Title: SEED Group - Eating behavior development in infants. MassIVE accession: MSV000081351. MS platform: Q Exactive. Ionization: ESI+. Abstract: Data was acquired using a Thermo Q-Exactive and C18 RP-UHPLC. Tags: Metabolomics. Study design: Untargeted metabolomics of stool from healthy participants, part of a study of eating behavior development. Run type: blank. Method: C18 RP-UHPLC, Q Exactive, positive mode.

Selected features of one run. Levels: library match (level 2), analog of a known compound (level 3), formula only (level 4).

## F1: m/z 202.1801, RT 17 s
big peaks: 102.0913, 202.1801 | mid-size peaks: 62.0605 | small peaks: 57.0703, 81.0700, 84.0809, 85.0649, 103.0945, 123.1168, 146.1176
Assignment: [M+H]+ of 4-Hydroxy-1-(2-hydroxyethyl)-2,2,6,6-tetramethylpiperidine (C11H23NO2); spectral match. CC1(C)CC(O)CC(C)(C)N1CCO.
Fragment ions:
- 62.0605 C2H8NO+
- 81.0700 C6H9+
- 84.0809 C5H10N+ tetrahydropyridinium (piperidine type)
- 85.0649 C5H9O+
- 102.0913 C5H12NO+
- 123.1168 C9H15+ (C2H9NO2 lost)
- 146.1176 C7H16NO2+ (C4H8 lost)
- 202.1801 C11H24NO2+ (precursor)

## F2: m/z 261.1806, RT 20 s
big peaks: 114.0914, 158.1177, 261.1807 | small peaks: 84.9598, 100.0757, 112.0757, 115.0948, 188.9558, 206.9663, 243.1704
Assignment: Ion C12H25N2O4+, likely [M+H]+ of C12H24N2O4; structure open.
Fragment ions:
- 100.0757 C5H10NO+
- 112.0757 C6H10NO+
- 114.0914 C6H12NO+
- 158.1177 C8H16NO2+
- 261.1807 C12H25N2O4+ (precursor)
Chance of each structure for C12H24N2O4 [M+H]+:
- [O-][N+]1(CCOCCN2CCOCC2)CCOCC1 (in silico) 0.12
- something else 0.88

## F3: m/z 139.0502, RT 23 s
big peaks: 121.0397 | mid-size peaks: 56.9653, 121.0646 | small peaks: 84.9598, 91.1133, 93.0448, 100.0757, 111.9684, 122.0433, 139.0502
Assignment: Ion C6H7N2O2+, likely [M+H]+ of C6H6N2O2; structure open.
Fragment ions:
- 93.0448 C5H5N2+ (CH2O2 lost)
- 121.0397 C6H5N2O+ (H2O lost)
- 139.0502 C6H7N2O2+ (precursor)
Chance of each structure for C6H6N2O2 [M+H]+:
- Urocanic acid, O=C(O)C=Cc1cnc[nH]1 0.28
- 2-methanimidoyl-1H-pyrrole-3-carboxylic acid, N=Cc1[nH]ccc1C(=O)O 0.05
- 2-aminonicotinic acid, Nc1ncccc1C(=O)O 0.05
- something else 0.62

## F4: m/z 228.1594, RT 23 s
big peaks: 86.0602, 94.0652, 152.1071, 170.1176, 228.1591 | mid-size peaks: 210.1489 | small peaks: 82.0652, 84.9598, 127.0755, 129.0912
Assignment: Ion C12H22NO3+, likely [M+H]+ of C12H21NO3; structure open.
Fragment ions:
- 82.0652 C5H8N+
- 86.0602 C4H8NO+
- 94.0652 C6H8N+
- 127.0755 C7H11O2+
- 129.0912 C7H13O2+ (C5H9NO lost)
- 152.1071 C9H14NO+ (C3H8O2 lost)
- 170.1176 C9H16NO2+ (C3H6O lost)
- 210.1489 C12H20NO2+ (H2O lost)
- 228.1591 C12H22NO3+ (precursor)

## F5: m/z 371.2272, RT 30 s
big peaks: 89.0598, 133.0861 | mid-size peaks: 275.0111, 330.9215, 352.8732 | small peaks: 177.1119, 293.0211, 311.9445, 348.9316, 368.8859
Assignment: Composition C16H35O9+; not identified further.
Fragment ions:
- 89.0598 C4H9O2+
- 133.0861 C6H13O3+
- 177.1119 C8H17O4+

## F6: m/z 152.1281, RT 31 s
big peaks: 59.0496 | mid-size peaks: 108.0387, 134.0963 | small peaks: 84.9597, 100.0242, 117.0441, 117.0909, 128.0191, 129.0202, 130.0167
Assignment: Ion C6H18NO3+, likely [M+NH4]+ of C6H14O3; structure open. Likely class: Organooxygen compounds.
Fragment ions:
- 59.0496 C3H7O+ (C3H11NO2 lost)
- 117.0909 C6H13O2+ (H2O + NH3 lost)
Chance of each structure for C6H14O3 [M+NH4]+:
- poly(propylene glycol) macromolecule, CC(O)COC(C)CO 0.12
- 1,1'-oxydi-2-propanol, CC(O)COCC(C)O 0.07
- something else 0.81

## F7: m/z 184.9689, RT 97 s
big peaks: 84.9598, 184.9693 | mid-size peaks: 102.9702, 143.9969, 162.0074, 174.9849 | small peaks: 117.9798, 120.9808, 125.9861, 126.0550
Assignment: Unassigned.

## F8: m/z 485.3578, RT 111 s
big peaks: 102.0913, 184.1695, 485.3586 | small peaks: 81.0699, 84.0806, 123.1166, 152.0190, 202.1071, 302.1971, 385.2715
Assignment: Ion C26H49N2O6+, likely [M+H]+ of C26H48N2O6; structure open. Likely class: Piperidines.
Fragment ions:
- 84.0806 C5H10N+
- 102.0913 C5H12NO+
- 123.1166 C9H15+
- 184.1695 C11H22NO+
- 202.1071 C9H16NO4+
- 302.1971 C15H28NO5+
- 485.3586 C26H49N2O6+ (precursor)
Chance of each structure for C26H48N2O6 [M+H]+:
- CC1(C)CC(OC(=O)CCC(=O)OC2CC(C)(C)N(CCO)C(C)(C)C2)CC(C)(C)N1CCO 0.49
- CCON1C(C)(C)CC(OC(=O)CCC(=O)OC2CC(C)(C)N(OCC)C(C)(C)C2)CC1(C)C 0.05
- something else 0.46

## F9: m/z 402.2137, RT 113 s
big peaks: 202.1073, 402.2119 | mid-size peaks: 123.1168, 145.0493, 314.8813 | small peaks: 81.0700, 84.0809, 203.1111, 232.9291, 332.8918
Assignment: Ion C19H32NO8+, likely [M+H]+ of C19H31NO8; structure open.
Fragment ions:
- 84.0809 C5H10N+
- 123.1168 C9H15+
- 145.0493 C6H9O4+
- 202.1073 C9H16NO4+
- 402.2119 C19H32NO8+ (precursor)
Chance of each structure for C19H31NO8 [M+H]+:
- CC1(C)CC(OC(=O)CCC(=O)O)CC(C)(C)N1CCOC(=O)CCC(=O)O (in silico) 0.22
- something else 0.78

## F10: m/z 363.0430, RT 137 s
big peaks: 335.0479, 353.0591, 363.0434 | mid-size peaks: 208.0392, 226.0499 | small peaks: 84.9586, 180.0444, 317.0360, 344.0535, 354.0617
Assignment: Not annotated.

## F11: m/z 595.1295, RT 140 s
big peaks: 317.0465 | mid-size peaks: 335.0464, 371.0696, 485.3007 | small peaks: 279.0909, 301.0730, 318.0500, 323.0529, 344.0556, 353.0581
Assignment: Unknown.

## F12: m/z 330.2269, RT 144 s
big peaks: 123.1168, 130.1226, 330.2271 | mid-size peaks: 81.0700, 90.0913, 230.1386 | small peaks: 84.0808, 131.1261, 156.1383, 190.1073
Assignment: Ion C17H32NO5+, likely [M+H]+ of C17H31NO5; structure open.
Fragment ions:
- 81.0700 C6H9+
- 84.0808 C5H10N+
- 90.0913 C4H12NO+
- 123.1168 C9H15+
- 130.1226 C7H16NO+
- 156.1383 C9H18NO+
- 230.1386 C11H20NO4+
- 330.2271 C17H32NO5+ (precursor)

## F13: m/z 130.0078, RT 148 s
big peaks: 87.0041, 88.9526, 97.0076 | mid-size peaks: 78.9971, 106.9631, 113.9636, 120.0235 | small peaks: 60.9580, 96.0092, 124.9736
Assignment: Unknown.

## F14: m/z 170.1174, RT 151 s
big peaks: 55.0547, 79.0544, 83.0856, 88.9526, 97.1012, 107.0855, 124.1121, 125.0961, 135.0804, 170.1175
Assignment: Composition C9H16NO2+; not identified further.
Fragment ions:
- 55.0547 C4H7+
- 79.0544 C6H7+ (C3H9NO2 lost)
- 83.0856 C6H11+ (C3H5NO2 lost)
- 97.1012 C7H13+ (C2H3NO2 lost)
- 107.0855 C8H11+ (CH5NO2 lost)
- 124.1121 C8H14N+ (CH2O2 lost)
- 125.0961 C8H13O+ (CH3NO lost)
- 135.0804 C9H11O+ (H2O + NH3 lost)
- 170.1175 C9H16NO2+ (precursor)

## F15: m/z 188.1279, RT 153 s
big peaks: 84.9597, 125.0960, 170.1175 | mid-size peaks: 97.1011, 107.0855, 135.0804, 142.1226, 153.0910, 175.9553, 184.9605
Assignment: Ion C9H18NO3+, likely [M+H]+ of C9H17NO3; structure open.
Fragment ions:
- 97.1011 C7H13+ (C2H5NO3 lost)
- 107.0855 C8H11+ (CH7NO3 lost)
- 125.0960 C8H13O+ (CH5NO2 lost)
- 135.0804 C9H11O+ (2 H2O + NH3 lost)
- 142.1226 C8H16NO+ (CH2O2 lost)
- 153.0910 C9H13O2+ (H2O + NH3 lost)
- 170.1175 C9H16NO2+ (H2O lost)
Chance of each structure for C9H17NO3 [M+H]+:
- 9-amino-9-oxononanoic acid, NC(=O)CCCCCCCC(=O)O 0.52
- 8-amino-7-oxononanoic acid, CC(N)C(=O)CCCCCC(=O)O 0.07
- 8-amino-2-methyl-8-oxooctanoic acid, CC(CCCCCC(N)=O)C(=O)O 0.05
- something else 0.36

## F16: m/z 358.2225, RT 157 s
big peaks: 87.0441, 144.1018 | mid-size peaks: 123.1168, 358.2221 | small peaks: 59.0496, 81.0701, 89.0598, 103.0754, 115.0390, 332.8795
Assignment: Composition C18H32NO6+; not identified further.
Fragment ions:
- 59.0496 C3H7O+
- 81.0701 C6H9+
- 87.0441 C4H7O2+
- 89.0598 C4H9O2+
- 103.0754 C5H11O2+
- 115.0390 C5H7O3+
- 123.1168 C9H15+
- 144.1018 C7H14NO2+
- 358.2221 C18H32NO6+ (precursor)

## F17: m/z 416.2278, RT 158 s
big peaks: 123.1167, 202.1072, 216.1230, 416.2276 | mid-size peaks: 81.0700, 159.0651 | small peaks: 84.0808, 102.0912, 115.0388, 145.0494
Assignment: Ion C20H34NO8+, likely [M+H]+ of C20H33NO8; structure open.
Fragment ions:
- 81.0700 C6H9+
- 84.0808 C5H10N+
- 102.0912 C5H12NO+
- 115.0388 C5H7O3+
- 123.1167 C9H15+
- 145.0494 C6H9O4+
- 159.0651 C7H11O4+
- 202.1072 C9H16NO4+
- 216.1230 C10H18NO4+
- 416.2276 C20H34NO8+ (precursor)

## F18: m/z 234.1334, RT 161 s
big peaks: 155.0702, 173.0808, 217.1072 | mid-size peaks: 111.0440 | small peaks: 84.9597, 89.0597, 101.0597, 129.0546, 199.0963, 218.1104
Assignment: Composition C10H20NO5+; not identified further.
Fragment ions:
- 89.0597 C4H9O2+
- 101.0597 C5H9O2+
- 111.0440 C6H7O2+
- 129.0546 C6H9O3+
- 155.0702 C8H11O3+ (C2H9NO2 lost)
- 173.0808 C8H13O4+ (C2H7NO lost)
- 199.0963 C10H15O4+ (H2O + NH3 lost)
- 217.1072 C10H17O5+ (NH3 lost)

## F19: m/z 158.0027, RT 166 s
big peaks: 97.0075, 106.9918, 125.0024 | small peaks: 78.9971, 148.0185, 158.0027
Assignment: Not annotated.

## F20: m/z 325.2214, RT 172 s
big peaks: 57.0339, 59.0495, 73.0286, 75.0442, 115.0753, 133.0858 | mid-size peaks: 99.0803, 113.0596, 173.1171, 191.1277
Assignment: Ion C15H33O7+, likely [M+H]+ of C15H32O7; structure open.
Fragment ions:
- 57.0339 C3H5O+
- 59.0495 C3H7O+
- 73.0286 C3H5O2+
- 75.0442 C3H7O2+
- 99.0803 C6H11O+
- 113.0596 C6H9O2+
- 115.0753 C6H11O2+
- 133.0858 C6H13O3+
- 173.1171 C9H17O3+
- 191.1277 C9H19O4+
Chance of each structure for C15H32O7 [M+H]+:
- CC(O)COCC(COCC(C)OCC(C)O)OCC(C)O 0.12
- CC(O)COC(C)COCC(O)COC(C)COC(C)CO 0.05
- something else 0.83

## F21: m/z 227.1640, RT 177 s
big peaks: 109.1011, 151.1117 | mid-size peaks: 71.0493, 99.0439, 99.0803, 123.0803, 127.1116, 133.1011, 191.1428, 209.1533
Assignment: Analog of 7-methylidene-10-oxo-4-propan-2-ylundec-5-enoic acid (C=C(C=CC(CCC(=O)O)C(C)C)CCC(C)=O); mass difference -26.0157, -C2H2. So [M+H]+ of C13H22O3. The formula is firmer than the structure.
Fragment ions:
- 71.0493 C4H7O+
- 99.0439 C5H7O2+
- 109.1011 C8H13+
- 123.0803 C8H11O+
- 127.1116 C8H15O+
- 133.1011 C10H13+ (C3H10O3 lost)
- 151.1117 C10H15O+ (C3H8O2 lost)
- 191.1428 C13H19O+ (2 H2O lost)
- 209.1533 C13H21O2+ (H2O lost)

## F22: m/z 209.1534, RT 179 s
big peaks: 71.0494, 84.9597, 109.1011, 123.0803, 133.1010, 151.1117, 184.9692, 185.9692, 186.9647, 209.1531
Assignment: Ion C13H21O2+, likely [M+H]+ of C13H20O2; structure open.
Fragment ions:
- 71.0494 C4H7O+
- 109.1011 C8H13+
- 123.0803 C8H11O+ (C5H10O lost)
- 133.1010 C10H13+ (C3H8O2 lost)
- 151.1117 C10H15O+ (C3H6O lost)
- 209.1531 C13H21O2+ (precursor)
Chance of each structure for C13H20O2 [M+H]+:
- CC(=O)C=CC12OC1(C)CCCC2(C)C 0.10
- CC(=O)C=CC1C(C)=CC(O)CC1(C)C 0.05
- something else 0.85

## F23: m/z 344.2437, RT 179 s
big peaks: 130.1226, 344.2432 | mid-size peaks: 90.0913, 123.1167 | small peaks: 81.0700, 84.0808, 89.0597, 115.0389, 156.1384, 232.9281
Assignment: Ion C18H34NO5+, likely [M+H]+ of C18H33NO5; structure open.
Fragment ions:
- 81.0700 C6H9+
- 84.0808 C5H10N+
- 90.0913 C4H12NO+
- 115.0389 C5H7O3+
- 123.1167 C9H15+
- 130.1226 C7H16NO+
- 156.1384 C9H18NO+
- 344.2432 C18H34NO5+ (precursor)

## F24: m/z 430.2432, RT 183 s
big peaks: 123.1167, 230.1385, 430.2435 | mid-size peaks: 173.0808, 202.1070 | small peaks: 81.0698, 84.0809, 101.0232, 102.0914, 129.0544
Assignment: Ion C21H36NO8+, likely [M+H]+ of C21H35NO8; structure open.
Fragment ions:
- 81.0698 C6H9+
- 84.0809 C5H10N+
- 101.0232 C4H5O3+
- 102.0914 C5H12NO+
- 123.1167 C9H15+
- 129.0544 C6H9O3+
- 173.0808 C8H13O4+
- 202.1070 C9H16NO4+
- 230.1385 C11H20NO4+
- 430.2435 C21H36NO8+ (precursor)
Chance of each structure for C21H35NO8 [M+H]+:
- CCOC(=O)CCC(=O)OCCN1C(C)(C)CC(OC(=O)CCC(=O)O)CC1(C)C (in silico) 0.20
- something else 0.80

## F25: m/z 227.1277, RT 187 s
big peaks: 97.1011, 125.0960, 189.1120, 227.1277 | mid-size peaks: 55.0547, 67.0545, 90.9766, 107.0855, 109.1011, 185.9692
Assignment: Composition C12H19O4+; not identified further.
Fragment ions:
- 55.0547 C4H7+
- 67.0545 C5H7+
- 97.1011 C7H13+
- 107.0855 C8H11+
- 109.1011 C8H13+
- 125.0960 C8H13O+
- 189.1120 C9H17O4+ (C3H2 lost)
- 227.1277 C12H19O4+ (precursor)

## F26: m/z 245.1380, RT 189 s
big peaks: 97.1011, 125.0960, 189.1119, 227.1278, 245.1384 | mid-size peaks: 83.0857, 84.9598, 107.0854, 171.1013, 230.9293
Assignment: Composition C12H21O5+; not identified further.
Fragment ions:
- 83.0857 C6H11+
- 97.1011 C7H13+
- 107.0854 C8H11+
- 125.0960 C8H13O+
- 171.1013 C9H15O3+ (C3H6O2 lost)
- 189.1119 C9H17O4+ (C3H4O lost)
- 227.1278 C12H19O4+ (H2O lost)
- 245.1384 C12H21O5+ (precursor)

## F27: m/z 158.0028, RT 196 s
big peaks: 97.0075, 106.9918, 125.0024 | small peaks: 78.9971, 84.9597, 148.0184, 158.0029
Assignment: Unassigned.

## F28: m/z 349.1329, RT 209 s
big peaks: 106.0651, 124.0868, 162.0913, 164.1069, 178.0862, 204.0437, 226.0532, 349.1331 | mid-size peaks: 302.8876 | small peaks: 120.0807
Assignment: Ion C16H21N4O3S+, likely [M+H]+ of C16H20N4O3S; structure open. Likely class: Benzene and substituted derivatives.
Fragment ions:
- 106.0651 C7H8N+
- 120.0807 C8H10N+
- 124.0868 C6H10N3+
- 162.0913 C10H12NO+
- 164.1069 C10H14NO+
- 178.0862 C10H12NO2+
- 226.0532 C10H12NO3S+
- 349.1331 C16H21N4O3S+ (precursor)
Chance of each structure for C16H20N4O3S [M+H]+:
- CC(=O)CCNc1ccc(S(=O)(=O)Nc2nc(C)cc(C)n2)cc1 (in silico) 0.10
- something else 0.90

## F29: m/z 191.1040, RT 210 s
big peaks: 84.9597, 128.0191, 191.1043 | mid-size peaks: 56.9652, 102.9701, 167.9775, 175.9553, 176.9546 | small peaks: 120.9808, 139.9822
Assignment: Unassigned.

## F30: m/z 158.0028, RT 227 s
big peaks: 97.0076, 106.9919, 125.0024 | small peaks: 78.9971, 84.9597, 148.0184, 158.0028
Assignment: No confident match or formula.
